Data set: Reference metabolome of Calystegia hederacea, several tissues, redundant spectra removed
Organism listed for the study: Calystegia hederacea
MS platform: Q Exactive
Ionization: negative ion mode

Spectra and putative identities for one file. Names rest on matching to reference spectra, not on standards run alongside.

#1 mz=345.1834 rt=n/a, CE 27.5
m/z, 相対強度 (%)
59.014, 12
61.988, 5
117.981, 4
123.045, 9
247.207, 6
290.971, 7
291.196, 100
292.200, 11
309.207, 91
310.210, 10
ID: Ion C18H30ClO4-, likely [M+Cl]- of C18H30O4; structure open.
Peaks:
- 59.014 C2H3O2-
- 123.045 C7H7O2-
- 247.207 C17H27O- (CH3ClO3 lost)
- 291.196 C18H27O3- (H3ClO lost)
- 309.207 C18H29O4- (HCl lost)

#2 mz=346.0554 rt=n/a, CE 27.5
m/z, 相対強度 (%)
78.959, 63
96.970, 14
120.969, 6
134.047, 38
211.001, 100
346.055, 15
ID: Level 2: 3'-AMP | C10H14N5O7P | [M-H]- | Nc1ncnc2c1ncn2C1OC(CO)C(OP(=O)(O)O)C1O. Class: Nucleosides, nucleotides, and analogues / Ribonucleoside 3'-phosphates.
Peaks:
- 78.959 O3P- metaphosphate
- 96.970 H2O4P- dihydrogen phosphate
- 120.969 C2H2O4P-
- 346.055 C10H13N5O7P- (precursor)

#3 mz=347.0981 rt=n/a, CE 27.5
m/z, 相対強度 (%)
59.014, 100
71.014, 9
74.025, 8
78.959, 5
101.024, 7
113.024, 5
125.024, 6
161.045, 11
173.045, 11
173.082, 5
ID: The ion is C14H19O10-. Likely class: Organooxygen compounds.
Ranked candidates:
- Glucosylisomaltol, CC(=O)c1occc1OC1OC(CO)C(O)C(O)C1O as [M+CH3COO]-: 19%
- CC(=O)OCC1OC(O)C(OC(C)=O)C(OC(C)=O)C1OC(C)=O as [M-H]-: 8%
- Cc1occc(=O)c1OC1OC(CO)C(O)C(O)C1O as [M+CH3COO]-: 7%
- CC(=O)OCC1OC(OC(C)=O)C(O)C(OC(C)=O)C1OC(C)=O as [M-H]-: 5%
- CC(=O)OCC1OC(OC(C)=O)C(OC(C)=O)C(O)C1OC(C)=O as [M-H]-: 4%
- not listed: 57%
Peaks:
- 59.014 C2H3O2-
- 71.014 C3H3O2-
- 101.024 C4H5O3-
- 113.024 C5H5O3-
- 125.024 C6H5O3-
- 161.045 C6H9O5- (C8H10O5 lost)
- 173.082 C8H13O4- (C6H6O6 lost)

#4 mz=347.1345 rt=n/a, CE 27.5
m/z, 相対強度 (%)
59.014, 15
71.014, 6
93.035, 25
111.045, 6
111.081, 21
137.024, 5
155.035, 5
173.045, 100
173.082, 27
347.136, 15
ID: The ion is C15H23O9-. Likely class: Organooxygen compounds.
Peaks:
- 59.014 C2H3O2-
- 71.014 C3H3O2-
- 93.035 C6H5O-
- 111.045 C6H7O2-
- 111.081 C7H11O-
- 137.024 C7H5O3-
- 155.035 C7H7O4- (C8H16O5 lost)
- 173.045 C7H9O5- (C8H14O4 lost)
- 173.082 C8H13O4- (C7H10O5 lost)
- 347.136 C15H23O9- (precursor)

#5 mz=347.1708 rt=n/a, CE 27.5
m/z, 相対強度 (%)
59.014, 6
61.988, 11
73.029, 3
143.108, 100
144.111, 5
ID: The ion is C16H27O8-.
Peaks:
- 59.014 C2H3O2-
- 143.108 C8H15O2-

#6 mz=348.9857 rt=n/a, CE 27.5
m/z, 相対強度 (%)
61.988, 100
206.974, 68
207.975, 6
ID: Unassigned.

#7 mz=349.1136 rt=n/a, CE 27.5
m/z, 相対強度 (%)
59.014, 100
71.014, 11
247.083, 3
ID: Best ion formula, uncertain: C14H21O10-.
Peaks:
- 59.014 C2H3O2-
- 71.014 C3H3O2-

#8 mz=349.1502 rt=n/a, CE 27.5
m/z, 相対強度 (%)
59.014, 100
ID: The ion is C15H25O9-.
Peaks:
- 59.014 C2H3O2-

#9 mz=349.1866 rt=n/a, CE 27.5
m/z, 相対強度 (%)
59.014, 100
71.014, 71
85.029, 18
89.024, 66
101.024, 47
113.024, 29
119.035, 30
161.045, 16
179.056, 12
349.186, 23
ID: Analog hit: 2-(6-hydroxy-2,6-dimethylocta-2,7-dienoxy)-6-(hydroxymethyl)oxane-3,4,5-triol | C=CC(C)(O)CCC=C(C)COC1OC(CO)C(O)C(O)C1O | [M-H]- | delta +18.0106 | +H2O. That gives C16H29O8-. Reads as water added: a hydrated form, or a less dehydrated ion of the same compound.
Peaks:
- 59.014 C2H3O2-
- 71.014 C3H3O2-
- 85.029 C4H5O2-
- 89.024 C3H5O3-
- 101.024 C4H5O3-
- 113.024 C5H5O3-
- 119.035 C4H7O4-
- 161.045 C6H9O5- (C10H20O3 lost)
- 179.056 C6H11O6- (C10H18O2 lost)
- 349.186 C16H29O8- (precursor)

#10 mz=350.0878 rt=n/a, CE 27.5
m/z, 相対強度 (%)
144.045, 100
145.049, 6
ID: Ion C16H16NO8-, likely [M-H]- of C16H17NO8; structure open.
Ranked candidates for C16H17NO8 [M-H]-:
- O=C(O)c1cc(OC2OC(CO)C(O)C(O)C2O)nc2ccccc12 (in silico): 7%
- O=C(O)c1nc2ccccc2cc1OC1OC(CO)C(O)C(O)C1O (in silico): 6%
- not listed: 87%
Peaks:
- 144.045 C9H6NO-

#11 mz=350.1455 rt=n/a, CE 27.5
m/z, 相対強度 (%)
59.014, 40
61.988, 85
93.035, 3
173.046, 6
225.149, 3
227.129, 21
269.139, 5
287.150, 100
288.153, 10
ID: Formula only (level 4): ion C14H24NO9-; adduct uncertain.
Peaks:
- 59.014 C2H3O2-
- 173.046 C7H9O5- (C7H15NO4 lost)
- 227.129 C12H19O4- (C2H5NO5 lost)

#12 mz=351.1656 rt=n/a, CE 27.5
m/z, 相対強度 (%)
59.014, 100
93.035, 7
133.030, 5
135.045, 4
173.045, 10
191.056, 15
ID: The ion is C15H27O9-.
Peaks:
- 59.014 C2H3O2-
- 93.035 C6H5O-
- 133.030 C8H5O2-
- 135.045 C8H7O2-
- 173.045 C7H9O5- (C8H18O4 lost)
- 191.056 C7H11O6- (C8H16O3 lost)

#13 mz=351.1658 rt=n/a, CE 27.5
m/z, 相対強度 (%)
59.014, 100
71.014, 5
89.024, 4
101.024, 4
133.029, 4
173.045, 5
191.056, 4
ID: The ion is C15H27O9-.
Peaks:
- 59.014 C2H3O2-
- 71.014 C3H3O2-
- 173.045 C7H9O5- (C8H18O4 lost)

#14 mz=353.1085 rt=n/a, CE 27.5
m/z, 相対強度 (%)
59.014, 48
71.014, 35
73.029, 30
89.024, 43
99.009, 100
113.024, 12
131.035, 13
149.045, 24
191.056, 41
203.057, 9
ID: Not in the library, but it fragments like Turanose (OCC1OC(OC2C(O)C(O)COC2(O)CO)C(O)C(O)C1O) offset by +12.0000 = +C. So [M-H]- of C13H22O11. The link is tentative.
Peaks:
- 59.014 C2H3O2-
- 71.014 C3H3O2-
- 73.029 C3H5O2-
- 89.024 C3H5O3-
- 99.009 C4H3O3-
- 113.024 C5H5O3-
- 131.035 C5H7O4-
- 149.045 C5H9O5-
- 191.056 C7H11O6- (C6H10O5 lost)

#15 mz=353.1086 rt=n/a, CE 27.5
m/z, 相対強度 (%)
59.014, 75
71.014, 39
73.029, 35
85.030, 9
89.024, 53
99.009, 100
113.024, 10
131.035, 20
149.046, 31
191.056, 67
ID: Level 3: related to the [M-H]- ion of Trehalose, OCC1OC(OC2OC(CO)C(O)C(O)C2O)C(O)C(O)C1O, with +C (+12.0000 Da). Likely C13H22O11, observed as [M-H]-. The scaffold is a hypothesis.
Peaks:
- 59.014 C2H3O2-
- 71.014 C3H3O2-
- 73.029 C3H5O2-
- 85.030 C4H5O2-
- 89.024 C3H5O3-
- 99.009 C4H3O3-
- 113.024 C5H5O3-
- 131.035 C5H7O4-
- 149.046 C5H9O5-
- 191.056 C7H11O6- (C6H10O5 lost)

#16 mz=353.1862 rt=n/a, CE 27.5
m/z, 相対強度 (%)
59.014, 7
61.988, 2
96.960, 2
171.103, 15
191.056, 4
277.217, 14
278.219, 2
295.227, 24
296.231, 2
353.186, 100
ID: Unknown.

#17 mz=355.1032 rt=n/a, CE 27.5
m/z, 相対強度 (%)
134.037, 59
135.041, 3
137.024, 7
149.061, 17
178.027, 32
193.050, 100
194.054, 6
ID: [M-H]- of C16H20O9: Feruloyl Hexoside, COc1cc(C=CC(=O)OC2OC(CO)C(O)C(O)C2O)ccc1O, or an isomer much like it. Likely class: Cinnamic acids and derivatives.
Ranked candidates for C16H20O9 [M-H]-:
- Feruloyl Hexoside, COc1cc(C=CC(=O)OC2OC(CO)C(O)C(O)C2O)ccc1O: 41%
- not listed: 59%
Peaks:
- 134.037 C8H6O2-•
- 137.024 C7H5O3-
- 149.061 C9H9O2-
- 178.027 C9H6O4-•
- 193.050 C10H9O4- (C6H10O5 lost)

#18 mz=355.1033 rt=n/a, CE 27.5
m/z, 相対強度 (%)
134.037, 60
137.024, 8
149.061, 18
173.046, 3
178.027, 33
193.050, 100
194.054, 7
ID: [M-H]- of C16H20O9: Feruloyl Hexoside, COc1cc(C=CC(=O)OC2OC(CO)C(O)C(O)C2O)ccc1O, or an isomer much like it. Likely class: Cinnamic acids and derivatives.
Ranked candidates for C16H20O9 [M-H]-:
- Feruloyl Hexoside, COc1cc(C=CC(=O)OC2OC(CO)C(O)C(O)C2O)ccc1O: 41%
- not listed: 59%
Peaks:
- 134.037 C8H6O2-•
- 137.024 C7H5O3-
- 149.061 C9H9O2-
- 178.027 C9H6O4-•
- 193.050 C10H9O4- (C6H10O5 lost)

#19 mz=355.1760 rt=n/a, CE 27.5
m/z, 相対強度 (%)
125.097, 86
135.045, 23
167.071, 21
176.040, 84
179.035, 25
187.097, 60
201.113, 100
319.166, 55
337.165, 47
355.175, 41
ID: Ion C18H27O7-, likely [M-H]- of C18H28O7; structure open.
Peaks:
- 125.097 C8H13O-
- 135.045 C8H7O2-
- 167.071 C9H11O3- (C9H16O4 lost)
- 179.035 C9H7O4- (C9H20O3 lost)
- 187.097 C9H15O4- (C9H12O3 lost)
- 201.113 C10H17O4- (C8H10O3 lost)
- 355.175 C18H27O7- (precursor)

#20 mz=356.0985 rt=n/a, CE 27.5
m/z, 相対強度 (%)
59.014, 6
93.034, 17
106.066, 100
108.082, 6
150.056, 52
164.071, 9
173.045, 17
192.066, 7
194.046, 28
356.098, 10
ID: Ion C15H18NO9-, likely [M-H]- of C15H19NO9; structure open. Likely class: Pyridines and derivatives.
Peaks:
- 59.014 C2H3O2-
- 93.034 C6H5O-
- 106.066 C7H8N-
- 108.082 C7H10N-
- 150.056 C8H8NO2-
- 164.071 C9H10NO2- (C6H8O7 lost)
- 173.045 C7H9O5- (C8H9NO4 lost)
- 192.066 C10H10NO3- (C5H8O6 lost)
- 194.046 C9H8NO4- (C6H10O5 lost)
- 356.098 C15H18NO9- (precursor)

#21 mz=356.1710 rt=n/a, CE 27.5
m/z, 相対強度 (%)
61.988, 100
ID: The ion is C17H26NO7-.

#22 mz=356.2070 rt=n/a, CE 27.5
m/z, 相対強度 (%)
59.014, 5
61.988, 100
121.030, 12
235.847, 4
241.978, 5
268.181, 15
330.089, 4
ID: The ion is C18H30NO6-.
Peaks:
- 59.014 C2H3O2-
- 121.030 C7H5O2-

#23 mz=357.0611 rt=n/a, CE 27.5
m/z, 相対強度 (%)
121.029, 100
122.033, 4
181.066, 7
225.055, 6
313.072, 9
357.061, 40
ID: Ion C18H13O8-, likely [M-H]- of C18H14O8; structure open.
Ranked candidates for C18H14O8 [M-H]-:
- 4-[2-(4-carboxybenzoyl)oxyethoxycarbonyl]benzoic acid, O=C(O)c1ccc(C(=O)OCCOC(=O)c2ccc(C(=O)O)cc2)cc1: 30%
- 3-[2-(3-carboxybenzoyl)oxyethoxycarbonyl]benzoic acid, O=C(O)c1cccc(C(=O)OCCOC(=O)c2cccc(C(=O)O)c2)c1: 5%
- not listed: 65%
Peaks:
- 121.029 C7H5O2-
- 181.066 C13H9O- (C5H4O7 lost)
- 225.055 C14H9O3- (C4H4O5 lost)
- 313.072 C17H13O6- (CO2 lost)
- 357.061 C18H13O8- (precursor)

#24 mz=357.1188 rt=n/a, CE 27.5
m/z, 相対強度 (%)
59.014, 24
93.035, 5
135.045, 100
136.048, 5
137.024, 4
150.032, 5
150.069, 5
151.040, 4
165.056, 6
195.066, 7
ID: Ion C16H21O9-, likely [M-H]- of C16H22O9; structure open.
Peaks:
- 59.014 C2H3O2-
- 93.035 C6H5O-
- 135.045 C8H7O2-
- 165.056 C9H9O3- (C7H12O6 lost)
- 195.066 C10H11O4- (C6H10O5 lost)

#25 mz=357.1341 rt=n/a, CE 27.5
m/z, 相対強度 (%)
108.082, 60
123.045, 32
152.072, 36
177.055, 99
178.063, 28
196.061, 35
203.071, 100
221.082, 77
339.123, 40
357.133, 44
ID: Ion C20H21O6-, likely [M-H]- of C20H22O6; structure open.
Peaks:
- 123.045 C7H7O2-
- 177.055 C10H9O3- (C10H12O3 lost)
- 178.063 C10H10O3-•
- 203.071 C12H11O3- (C8H10O3 lost)
- 221.082 C12H13O4- (C8H8O2 lost)
- 357.133 C20H21O6- (precursor)

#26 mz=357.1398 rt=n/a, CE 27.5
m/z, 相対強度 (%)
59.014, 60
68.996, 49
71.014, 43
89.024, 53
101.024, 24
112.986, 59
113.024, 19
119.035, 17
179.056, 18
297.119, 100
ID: Ion C13H25O11-, likely [M+CH3COO]- of C11H22O9; structure open.
Peaks:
- 59.014 C2H3O2-
- 71.014 C3H3O2-
- 89.024 C3H5O3-
- 101.024 C4H5O3-
- 113.024 C5H5O3-
- 119.035 C4H7O4-
- 179.056 C6H11O6- (C7H14O5 lost)
- 297.119 C11H21O9- (C2H4O2 lost)

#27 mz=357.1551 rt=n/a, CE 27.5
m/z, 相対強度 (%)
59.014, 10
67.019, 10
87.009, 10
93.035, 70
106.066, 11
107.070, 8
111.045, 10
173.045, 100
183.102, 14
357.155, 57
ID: Ion C17H25O8-, likely [M-H]- of C17H26O8; structure open. Likely class: Organooxygen compounds.
Peaks:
- 59.014 C2H3O2-
- 67.019 C4H3O-
- 87.009 C3H3O3-
- 93.035 C6H5O-
- 111.045 C6H7O2-
- 173.045 C7H9O5- (C10H16O3 lost)
- 183.102 C10H15O3- (C7H10O5 lost)
- 357.155 C17H25O8- (precursor)

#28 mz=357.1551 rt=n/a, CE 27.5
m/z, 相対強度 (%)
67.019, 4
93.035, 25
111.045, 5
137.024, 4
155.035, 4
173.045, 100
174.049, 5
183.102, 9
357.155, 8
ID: Ion C17H25O8-, likely [M-H]- of C17H26O8; structure open. Likely class: Organooxygen compounds.
Peaks:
- 93.035 C6H5O-
- 111.045 C6H7O2-
- 137.024 C7H5O3-
- 155.035 C7H7O4-
- 173.045 C7H9O5- (C10H16O3 lost)
- 183.102 C10H15O3- (C7H10O5 lost)
- 357.155 C17H25O8- (precursor)

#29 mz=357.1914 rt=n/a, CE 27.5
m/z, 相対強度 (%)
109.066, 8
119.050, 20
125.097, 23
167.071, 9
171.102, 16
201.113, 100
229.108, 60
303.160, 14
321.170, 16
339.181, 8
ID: Ion C18H29O7-, likely [M-H]- of C18H30O7; structure open. Likely class: Fatty Acyls.
Peaks:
- 109.066 C7H9O-
- 119.050 C8H7O-
- 125.097 C8H13O-
- 167.071 C9H11O3- (C9H18O4 lost)
- 171.102 C9H15O3- (C9H14O4 lost)
- 201.113 C10H17O4- (C8H12O3 lost)
- 339.181 C18H27O6- (H2O lost)

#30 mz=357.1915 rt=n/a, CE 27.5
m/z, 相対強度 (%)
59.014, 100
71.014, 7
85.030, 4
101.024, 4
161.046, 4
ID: Ion C18H29O7-, likely [M-H]- of C18H30O7; structure open.
Peaks:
- 59.014 C2H3O2-
- 71.014 C3H3O2-

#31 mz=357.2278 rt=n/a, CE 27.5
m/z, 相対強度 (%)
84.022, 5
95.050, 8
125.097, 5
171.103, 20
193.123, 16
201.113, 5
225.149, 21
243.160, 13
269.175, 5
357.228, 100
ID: Ion C19H33O6-, likely [M-H]- of C19H34O6; structure open.
Peaks:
- 95.050 C6H7O-
- 125.097 C8H13O-
- 171.103 C9H15O3- (C10H18O3 lost)
- 193.123 C12H17O2- (C7H16O4 lost)
- 225.149 C13H21O3- (C6H12O3 lost)
- 357.228 C19H33O6- (precursor)

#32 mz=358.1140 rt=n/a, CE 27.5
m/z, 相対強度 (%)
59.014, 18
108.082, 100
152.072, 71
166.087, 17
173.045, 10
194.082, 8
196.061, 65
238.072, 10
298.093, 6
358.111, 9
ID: Ion C15H20NO9-, likely [M-H]- of C15H21NO9; structure open.
Peaks:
- 59.014 C2H3O2-
- 108.082 C7H10N-
- 152.072 C8H10NO2-
- 166.087 C9H12NO2- (C6H8O7 lost)
- 173.045 C7H9O5- (C8H11NO4 lost)
- 194.082 C10H12NO3- (C5H8O6 lost)
- 196.061 C9H10NO4- (C6H10O5 lost)

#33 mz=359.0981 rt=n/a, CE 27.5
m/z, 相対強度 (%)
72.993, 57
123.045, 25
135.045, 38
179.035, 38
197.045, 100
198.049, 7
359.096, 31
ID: Ion C15H19O10-, likely [M-H]- of C15H20O10; structure open.
Peaks:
- 72.993 C2HO3-
- 123.045 C7H7O2-
- 135.045 C8H7O2-
- 179.035 C9H7O4- (C6H12O6 lost)
- 197.045 C9H9O5- (C6H10O5 lost)
- 359.096 C15H19O10- (precursor)

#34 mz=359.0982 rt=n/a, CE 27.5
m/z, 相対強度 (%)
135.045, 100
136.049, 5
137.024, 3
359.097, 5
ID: Ion C15H19O10-, likely [M-H]- of C15H20O10; structure open.
Peaks:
- 135.045 C8H7O2-
- 359.097 C15H19O10- (precursor)

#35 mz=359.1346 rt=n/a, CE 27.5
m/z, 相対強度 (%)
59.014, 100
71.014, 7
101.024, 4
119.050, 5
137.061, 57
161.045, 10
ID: The ion is C16H23O9-. Likely class: Organooxygen compounds.
Peaks:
- 59.014 C2H3O2-
- 71.014 C3H3O2-
- 101.024 C4H5O3-
- 119.050 C8H7O-
- 137.061 C8H9O2-
- 161.045 C6H9O5- (C10H14O4 lost)

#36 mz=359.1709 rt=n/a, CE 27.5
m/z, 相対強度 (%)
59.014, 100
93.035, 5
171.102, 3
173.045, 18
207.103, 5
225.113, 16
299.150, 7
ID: The ion is C17H27O8-.
Peaks:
- 59.014 C2H3O2-
- 93.035 C6H5O-
- 173.045 C7H9O5- (C10H18O3 lost)
- 207.103 C12H15O3- (C5H12O5 lost)
- 299.150 C15H23O6- (C2H4O2 lost)

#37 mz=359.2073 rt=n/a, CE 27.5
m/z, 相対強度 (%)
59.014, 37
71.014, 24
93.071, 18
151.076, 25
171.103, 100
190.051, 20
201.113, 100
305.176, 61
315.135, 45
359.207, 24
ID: Ion C18H31O7-, likely [M-H]- of C18H32O7; structure open. Likely class: Fatty Acyls.
Peaks:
- 59.014 C2H3O2-
- 71.014 C3H3O2-
- 93.071 C7H9-
- 151.076 C9H11O2-
- 171.103 C9H15O3- (C9H16O4 lost)
- 201.113 C10H17O4- (C8H14O3 lost)
- 305.176 C18H25O4- (3 H2O lost)
- 359.207 C18H31O7- (precursor)

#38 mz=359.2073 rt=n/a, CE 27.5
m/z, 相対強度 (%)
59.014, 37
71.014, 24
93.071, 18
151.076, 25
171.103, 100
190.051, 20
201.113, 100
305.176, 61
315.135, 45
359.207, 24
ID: Ion C18H31O7-, likely [M-H]- of C18H32O7; structure open.
Peaks:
- 59.014 C2H3O2-
- 71.014 C3H3O2-
- 93.071 C7H9-
- 151.076 C9H11O2-
- 171.103 C9H15O3- (C9H16O4 lost)
- 201.113 C10H17O4- (C8H14O3 lost)
- 305.176 C18H25O4- (3 H2O lost)
- 359.207 C18H31O7- (precursor)
